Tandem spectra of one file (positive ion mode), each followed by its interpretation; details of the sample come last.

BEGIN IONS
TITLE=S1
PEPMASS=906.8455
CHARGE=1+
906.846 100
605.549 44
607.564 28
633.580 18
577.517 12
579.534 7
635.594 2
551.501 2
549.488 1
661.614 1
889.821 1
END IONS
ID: Level 3: TG 54:1 | C57H108O6 | [M+NH4]+. Elutes at 666 s.
Fragment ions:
577.517 C37H69O4+
579.534 C37H71O4+
605.549 C39H73O4+
607.564 C39H75O4+
633.580 C41H77O4+
906.846 precursor

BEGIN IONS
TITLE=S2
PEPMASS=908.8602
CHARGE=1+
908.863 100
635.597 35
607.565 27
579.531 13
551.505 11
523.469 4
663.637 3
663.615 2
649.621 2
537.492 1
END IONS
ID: Level 3: TG 54:0 | C57H110O6 | [M+NH4]+. Elutes at 680 s.
Fragment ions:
551.505 C35H67O4+
607.565 C39H75O4+
635.597 C41H79O4+
908.863 precursor

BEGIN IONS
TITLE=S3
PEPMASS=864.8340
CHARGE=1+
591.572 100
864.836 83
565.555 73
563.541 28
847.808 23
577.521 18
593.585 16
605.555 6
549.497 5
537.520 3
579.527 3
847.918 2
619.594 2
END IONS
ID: Best ion formula, uncertain: C55H110NO5+. Elutes at 675 s.
Fragment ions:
563.541 C37H71O3+
565.555 C37H73O3+
591.572 C39H75O3+
593.585 C39H77O3+
847.808 C55H107O5+ (NH3 lost)
864.836 precursor

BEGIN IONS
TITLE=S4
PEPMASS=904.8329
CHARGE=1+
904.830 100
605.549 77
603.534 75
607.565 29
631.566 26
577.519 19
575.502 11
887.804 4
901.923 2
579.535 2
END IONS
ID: [M+NH4]+ of TG 54:2, C57H106O6 (rule-based lipid annotation). Elutes at 654 s.
Fragment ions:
575.502 C37H67O4+
577.519 C37H69O4+
603.534 C39H71O4+
605.549 C39H73O4+
607.565 C39H75O4+
631.566 C41H75O4+
887.804 C57H107O6+ (NH3 lost)
904.830 precursor

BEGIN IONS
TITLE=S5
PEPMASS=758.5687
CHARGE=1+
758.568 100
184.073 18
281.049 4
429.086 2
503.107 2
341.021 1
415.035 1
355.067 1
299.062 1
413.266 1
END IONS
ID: [M+H]+ of PC 34:2, C42H80NO8P (rule-based lipid annotation). Elutes at 926 s.
Fragment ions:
184.073 C5H15NO4P+
758.568 precursor

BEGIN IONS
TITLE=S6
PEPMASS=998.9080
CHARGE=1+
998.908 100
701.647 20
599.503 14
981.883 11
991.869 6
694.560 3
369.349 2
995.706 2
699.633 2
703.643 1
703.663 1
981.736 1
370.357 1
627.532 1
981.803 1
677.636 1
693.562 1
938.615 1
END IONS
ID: triacylglycerol; TG 61:4; C64H116O6; [M+NH4]+. Elutes at 683 s.
Fragment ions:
599.503 C39H67O4+
699.633 C46H83O4+
701.647 C46H85O4+
703.663 C46H87O4+
981.883 C64H117O6+ (NH3 lost)
998.908 precursor

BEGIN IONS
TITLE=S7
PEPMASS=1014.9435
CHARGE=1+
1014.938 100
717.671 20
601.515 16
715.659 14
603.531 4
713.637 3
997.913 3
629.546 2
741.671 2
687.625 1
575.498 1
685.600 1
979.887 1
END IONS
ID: triacylglycerol; TG 62:3; C65H120O6; [M+NH4]+. Elutes at 703 s.
Fragment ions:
715.659 C47H87O4+
997.913 C65H121O6+ (NH3 lost)
1014.938 precursor

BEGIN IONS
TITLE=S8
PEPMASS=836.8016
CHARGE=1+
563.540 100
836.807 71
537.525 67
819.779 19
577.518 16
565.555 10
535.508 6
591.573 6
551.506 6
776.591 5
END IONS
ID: Best ion formula, uncertain: C53H106NO5+. Elutes at 658 s.
Fragment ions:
535.508 C35H67O3+
537.525 C35H69O3+
551.506 C35H67O4+
563.540 C37H71O3+
565.555 C37H73O3+
591.573 C39H75O3+
819.779 C53H103O5+ (NH3 lost)
836.807 precursor

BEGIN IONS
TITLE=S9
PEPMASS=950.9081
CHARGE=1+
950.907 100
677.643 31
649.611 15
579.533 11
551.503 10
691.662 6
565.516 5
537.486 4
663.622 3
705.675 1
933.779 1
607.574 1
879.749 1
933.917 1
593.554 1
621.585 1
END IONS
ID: triacylglycerol; TG 57:0; C60H116O6; [M+NH4]+. Elutes at 706 s.
Fragment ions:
551.503 C35H67O4+
579.533 C37H71O4+
649.611 C42H81O4+
677.643 C44H85O4+
691.662 C45H87O4+
705.675 C46H89O4+
950.907 precursor

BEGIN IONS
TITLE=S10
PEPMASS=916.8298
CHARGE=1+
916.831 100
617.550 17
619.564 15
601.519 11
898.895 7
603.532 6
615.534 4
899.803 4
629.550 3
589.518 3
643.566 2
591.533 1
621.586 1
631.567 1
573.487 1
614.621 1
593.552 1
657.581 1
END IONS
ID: Level 3: TG 55:3 | C58H106O6 | [M+NH4]+. Elutes at 650 s.
Fragment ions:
573.487 C37H65O4+
589.518 C38H69O4+
591.533 C38H71O4+
593.552 C38H73O4+
601.519 C39H69O4+
614.621 C42H80NO+
615.534 C40H71O4+
617.550 C40H73O4+
619.564 C40H75O4+
621.586 C40H77O4+
629.550 C41H73O4+
631.567 C41H75O4+
643.566 C42H75O4+
657.581 C43H77O4+
899.803 C58H107O6+ (NH3 lost)
916.831 precursor

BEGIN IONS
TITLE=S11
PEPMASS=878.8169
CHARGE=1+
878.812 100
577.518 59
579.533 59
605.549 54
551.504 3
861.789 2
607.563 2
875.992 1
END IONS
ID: Lipid: TG 52:1 (C55H104O6, [M+NH4]+). Elutes at 653 s.
Fragment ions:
551.504 C35H67O4+
577.518 C37H69O4+
579.533 C37H71O4+
605.549 C39H73O4+
878.812 precursor

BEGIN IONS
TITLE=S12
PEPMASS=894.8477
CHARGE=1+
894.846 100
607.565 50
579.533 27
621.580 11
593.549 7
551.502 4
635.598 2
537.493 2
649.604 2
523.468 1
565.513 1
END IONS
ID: Lipid: TG 53:0 (C56H108O6, [M+NH4]+). Elutes at 671 s.
Fragment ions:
551.502 C35H67O4+
579.533 C37H71O4+
593.549 C38H73O4+
607.565 C39H75O4+
621.580 C40H77O4+
635.598 C41H79O4+
894.846 precursor

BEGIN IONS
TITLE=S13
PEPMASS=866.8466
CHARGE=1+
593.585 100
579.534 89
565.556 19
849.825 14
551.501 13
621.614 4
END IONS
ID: Best ion formula, uncertain: C55H112NO5+. Elutes at 692 s.
Fragment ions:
565.556 C37H73O3+
593.585 C39H77O3+
849.825 C55H109O5+ (NH3 lost)

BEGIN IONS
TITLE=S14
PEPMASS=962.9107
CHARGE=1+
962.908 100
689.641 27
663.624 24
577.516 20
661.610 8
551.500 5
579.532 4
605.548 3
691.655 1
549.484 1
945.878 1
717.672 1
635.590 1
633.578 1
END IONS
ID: Level 3: TG 58:1 | C61H116O6 | [M+NH4]+. Elutes at 697 s.

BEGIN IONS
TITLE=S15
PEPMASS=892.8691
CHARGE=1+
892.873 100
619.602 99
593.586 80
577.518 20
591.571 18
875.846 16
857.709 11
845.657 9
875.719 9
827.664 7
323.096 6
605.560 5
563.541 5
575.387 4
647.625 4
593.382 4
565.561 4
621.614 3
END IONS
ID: Best ion formula, uncertain: C57H114NO5+. Elutes at 693 s.
Fragment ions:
563.541 C37H71O3+
591.571 C39H75O3+
593.586 C39H77O3+
619.602 C41H79O3+
875.846 C57H111O5+ (NH3 lost)
892.873 precursor

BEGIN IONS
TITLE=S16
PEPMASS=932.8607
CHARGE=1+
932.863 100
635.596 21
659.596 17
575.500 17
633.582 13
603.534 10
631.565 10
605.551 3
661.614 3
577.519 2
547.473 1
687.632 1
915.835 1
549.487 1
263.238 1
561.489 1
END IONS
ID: Lipid: TG 56:2 (C59H110O6, [M+NH4]+). Elutes at 669 s.
Fragment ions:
547.473 C35H63O4+
549.487 C35H65O4+
577.519 C37H69O4+
603.534 C39H71O4+
605.551 C39H73O4+
631.565 C41H75O4+
633.582 C41H77O4+
635.596 C41H79O4+
659.596 C43H79O4+
661.614 C43H81O4+
687.632 C45H83O4+
915.835 C59H111O6+ (NH3 lost)
932.863 precursor

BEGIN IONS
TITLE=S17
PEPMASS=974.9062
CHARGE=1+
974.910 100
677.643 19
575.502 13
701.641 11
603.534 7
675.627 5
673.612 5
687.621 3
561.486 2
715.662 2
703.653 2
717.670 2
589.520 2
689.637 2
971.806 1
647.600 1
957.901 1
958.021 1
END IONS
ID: triacylglycerol; TG 59:2; C62H116O6; [M+NH4]+. Elutes at 696 s.
Fragment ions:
561.486 C36H65O4+
575.502 C37H67O4+
589.520 C38H69O4+
603.534 C39H71O4+
647.600 C42H79O4+
673.612 C44H81O4+
675.627 C44H83O4+
677.643 C44H85O4+
687.621 C44H81NO4+•
715.662 C47H87O4+
974.910 precursor

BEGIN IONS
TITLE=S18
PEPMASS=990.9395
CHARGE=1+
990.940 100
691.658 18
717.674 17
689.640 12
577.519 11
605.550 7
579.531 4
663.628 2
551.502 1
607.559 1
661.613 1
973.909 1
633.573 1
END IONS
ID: Level 3: TG 60:1 | C63H120O6 | [M+NH4]+. Elutes at 715 s.
Fragment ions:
551.502 C35H67O4+
577.519 C37H69O4+
605.550 C39H73O4+
661.613 C43H81O4+
663.628 C43H83O4+
691.658 C45H87O4+
717.674 C47H89O4+
990.940 precursor

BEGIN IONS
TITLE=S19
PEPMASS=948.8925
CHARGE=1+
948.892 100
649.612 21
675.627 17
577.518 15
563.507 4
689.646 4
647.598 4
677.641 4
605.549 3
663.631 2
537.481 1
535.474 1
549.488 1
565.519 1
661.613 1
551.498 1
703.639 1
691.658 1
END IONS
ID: triacylglycerol; TG 57:1; C60H114O6; [M+NH4]+. Elutes at 690 s.
Fragment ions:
535.474 C34H63O4+
549.488 C35H65O4+
563.507 C36H67O4+
565.519 C36H69O4+
577.518 C37H69O4+
605.549 C39H73O4+
647.598 C42H79O4+
649.612 C42H81O4+
661.613 C43H81O4+
663.631 C43H83O4+
675.627 C44H83O4+
689.646 C45H85O4+
948.892 precursor

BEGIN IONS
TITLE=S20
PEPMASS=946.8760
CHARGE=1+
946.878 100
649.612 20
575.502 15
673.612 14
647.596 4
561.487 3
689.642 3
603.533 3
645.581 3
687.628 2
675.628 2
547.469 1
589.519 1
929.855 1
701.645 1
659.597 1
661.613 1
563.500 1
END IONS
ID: Level 3: TG 57:2 | C60H112O6 | [M+NH4]+. Elutes at 678 s.
Fragment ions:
561.487 C36H65O4+
575.502 C37H67O4+
589.519 C38H69O4+
603.533 C39H71O4+
645.581 C42H77O4+
647.596 C42H79O4+
649.612 C42H81O4+
673.612 C44H81O4+
675.628 C44H83O4+
687.628 C45H83O4+
689.642 C45H85O4+
946.878 precursor

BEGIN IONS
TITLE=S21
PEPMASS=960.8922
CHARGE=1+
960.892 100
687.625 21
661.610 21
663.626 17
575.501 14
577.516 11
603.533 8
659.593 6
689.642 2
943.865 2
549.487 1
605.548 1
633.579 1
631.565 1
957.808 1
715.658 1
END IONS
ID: Level 3: TG 58:2 | C61H114O6 | [M+NH4]+. Elutes at 681 s.
Fragment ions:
549.487 C35H65O4+
575.501 C37H67O4+
603.533 C39H71O4+
631.565 C41H75O4+
689.642 C45H85O4+
960.892 precursor

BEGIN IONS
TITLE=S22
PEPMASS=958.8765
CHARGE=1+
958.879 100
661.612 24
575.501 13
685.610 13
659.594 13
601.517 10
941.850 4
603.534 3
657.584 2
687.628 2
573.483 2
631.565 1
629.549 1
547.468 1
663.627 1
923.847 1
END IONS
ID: [M+NH4]+ of TG 58:3, C61H112O6 (rule-based lipid annotation). Elutes at 669 s.
Fragment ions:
575.501 C37H67O4+
601.517 C39H69O4+
603.534 C39H71O4+
631.565 C41H75O4+
657.584 C43H77O4+
661.612 C43H81O4+
687.628 C45H83O4+
941.850 C61H113O6+ (NH3 lost)
958.879 precursor

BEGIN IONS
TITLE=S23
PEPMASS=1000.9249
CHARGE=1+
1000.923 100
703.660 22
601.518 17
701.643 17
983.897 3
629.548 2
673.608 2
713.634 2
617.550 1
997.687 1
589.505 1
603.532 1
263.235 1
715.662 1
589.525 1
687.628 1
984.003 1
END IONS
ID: Level 3: TG 61:3 | C64H118O6 | [M+NH4]+. Elutes at 693 s.
Fragment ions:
601.518 C39H69O4+
617.550 C40H73O4+
629.548 C41H73O4+
701.643 C46H85O4+
703.660 C46H87O4+
983.897 C64H119O6+ (NH3 lost)
1000.923 precursor

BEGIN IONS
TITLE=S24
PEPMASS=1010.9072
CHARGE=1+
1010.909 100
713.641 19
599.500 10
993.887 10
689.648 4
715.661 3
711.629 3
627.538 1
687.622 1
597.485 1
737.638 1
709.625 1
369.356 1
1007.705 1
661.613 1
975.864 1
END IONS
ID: triacylglycerol; TG 62:5; C65H116O6; [M+NH4]+. Elutes at 675 s.
Fragment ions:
627.538 C41H71O4+
689.648 C45H85O4+
711.629 C47H83O4+
715.661 C47H87O4+
993.887 C65H117O6+ (NH3 lost)
1010.909 precursor

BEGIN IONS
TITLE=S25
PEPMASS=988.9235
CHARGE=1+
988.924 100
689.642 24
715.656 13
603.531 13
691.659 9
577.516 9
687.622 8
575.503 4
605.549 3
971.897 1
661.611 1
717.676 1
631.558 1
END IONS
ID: triacylglycerol; TG 60:2; C63H118O6; [M+NH4]+. Elutes at 698 s.
Fragment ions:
575.503 C37H67O4+
605.549 C39H73O4+
661.611 C43H81O4+
689.642 C45H85O4+
691.659 C45H87O4+
717.676 C47H89O4+
971.897 C63H119O6+ (NH3 lost)
988.924 precursor

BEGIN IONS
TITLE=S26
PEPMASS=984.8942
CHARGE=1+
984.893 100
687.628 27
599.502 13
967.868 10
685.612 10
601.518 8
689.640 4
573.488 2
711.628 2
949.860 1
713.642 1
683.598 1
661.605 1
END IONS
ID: Lipid: TG 60:4 (C63H114O6, [M+NH4]+). Elutes at 672 s.
Fragment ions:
573.488 C37H65O4+
599.502 C39H67O4+
601.518 C39H69O4+
685.612 C45H81O4+
687.628 C45H83O4+
711.628 C47H83O4+
949.860 C63H113O5+ (H2O + NH3 lost)
967.868 C63H115O6+ (NH3 lost)
984.893 precursor

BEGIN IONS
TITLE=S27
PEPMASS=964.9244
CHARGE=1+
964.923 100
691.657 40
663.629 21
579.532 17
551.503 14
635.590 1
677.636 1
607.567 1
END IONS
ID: triacylglycerol; TG 58:0; C61H118O6; [M+NH4]+. Elutes at 715 s.
Fragment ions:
551.503 C35H67O4+
663.629 C43H83O4+
964.923 precursor

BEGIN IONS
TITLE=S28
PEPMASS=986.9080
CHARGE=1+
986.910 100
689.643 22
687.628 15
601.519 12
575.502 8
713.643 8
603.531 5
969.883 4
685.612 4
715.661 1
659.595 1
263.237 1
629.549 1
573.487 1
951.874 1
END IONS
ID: triacylglycerol; TG 60:3; C63H116O6; [M+NH4]+. Elutes at 685 s.
Fragment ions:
575.502 C37H67O4+
601.519 C39H69O4+
685.612 C45H81O4+
687.628 C45H83O4+
689.643 C45H85O4+
713.643 C47H85O4+
969.883 C63H117O6+ (NH3 lost)
986.910 precursor

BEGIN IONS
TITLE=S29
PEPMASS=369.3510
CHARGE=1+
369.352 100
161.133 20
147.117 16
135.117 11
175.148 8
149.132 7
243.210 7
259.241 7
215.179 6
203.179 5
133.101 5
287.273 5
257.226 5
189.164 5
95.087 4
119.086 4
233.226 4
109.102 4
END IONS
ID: The ion is C27H45+. Class: Steroids and steroid derivatives. Confidence 1.00. Elutes at 663 s.
Fragment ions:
95.087 C7H11+
109.102 C8H13+
119.086 C9H11+
133.101 C10H13+
135.117 C10H15+
147.117 C11H15+
149.132 C11H17+
161.133 C12H17+
175.148 C13H19+
189.164 C14H21+
203.179 C15H23+
215.179 C16H23+
233.226 C17H29+
243.210 C18H27+
257.226 C19H29+
259.241 C19H31+
287.273 C21H35+ (C6H10 lost)
369.352 precursor

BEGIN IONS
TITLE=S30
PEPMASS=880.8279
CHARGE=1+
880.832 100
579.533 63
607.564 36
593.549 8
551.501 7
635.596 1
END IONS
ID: Lipid: TG 52:0 (C55H106O6, [M+NH4]+). Only the total of carbons and double bonds is known. Elutes at 666 s.
Fragment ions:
579.533 C37H71O4+
593.549 C38H73O4+
607.564 C39H75O4+
880.832 precursor

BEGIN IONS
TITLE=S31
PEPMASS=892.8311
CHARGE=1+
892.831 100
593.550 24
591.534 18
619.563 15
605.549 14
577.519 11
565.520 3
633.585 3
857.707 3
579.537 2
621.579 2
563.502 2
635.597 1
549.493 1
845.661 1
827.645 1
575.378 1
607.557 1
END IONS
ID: [M+NH4]+ of TG 53:1, C56H106O6 (rule-based lipid annotation). Elutes at 659 s.
Fragment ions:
563.502 C36H67O4+
565.520 C36H69O4+
577.519 C37H69O4+
579.537 C37H71O4+
591.534 C38H71O4+
593.550 C38H73O4+
605.549 C39H73O4+
621.579 C40H77O4+
633.585 C41H77O4+
635.597 C41H79O4+
892.831 precursor

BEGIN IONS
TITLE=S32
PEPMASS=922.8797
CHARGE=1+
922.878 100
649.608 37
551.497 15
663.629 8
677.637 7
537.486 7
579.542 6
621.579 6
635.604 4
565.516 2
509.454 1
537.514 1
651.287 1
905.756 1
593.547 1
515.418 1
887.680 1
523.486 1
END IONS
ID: Lipid: TG 55:0 (C58H112O6, [M+NH4]+). Elutes at 690 s.
Fragment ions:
537.486 C34H65O4+
621.579 C40H77O4+
663.629 C43H83O4+
922.878 precursor

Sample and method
Source: Rattus norvegicus
Study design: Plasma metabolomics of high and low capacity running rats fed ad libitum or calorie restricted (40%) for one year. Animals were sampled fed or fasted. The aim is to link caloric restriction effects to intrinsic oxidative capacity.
Method: reversed phase LC-QTOF
Material: plasma
Genotype: high capacity runner
Feeding state: Fast
Treatment: ad libitum feeding
Time: 52 weeks of diet
Study: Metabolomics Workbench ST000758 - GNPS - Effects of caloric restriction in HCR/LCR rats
Keywords: Metabolomics Workbench, ST000758, MS analysis
MassIVE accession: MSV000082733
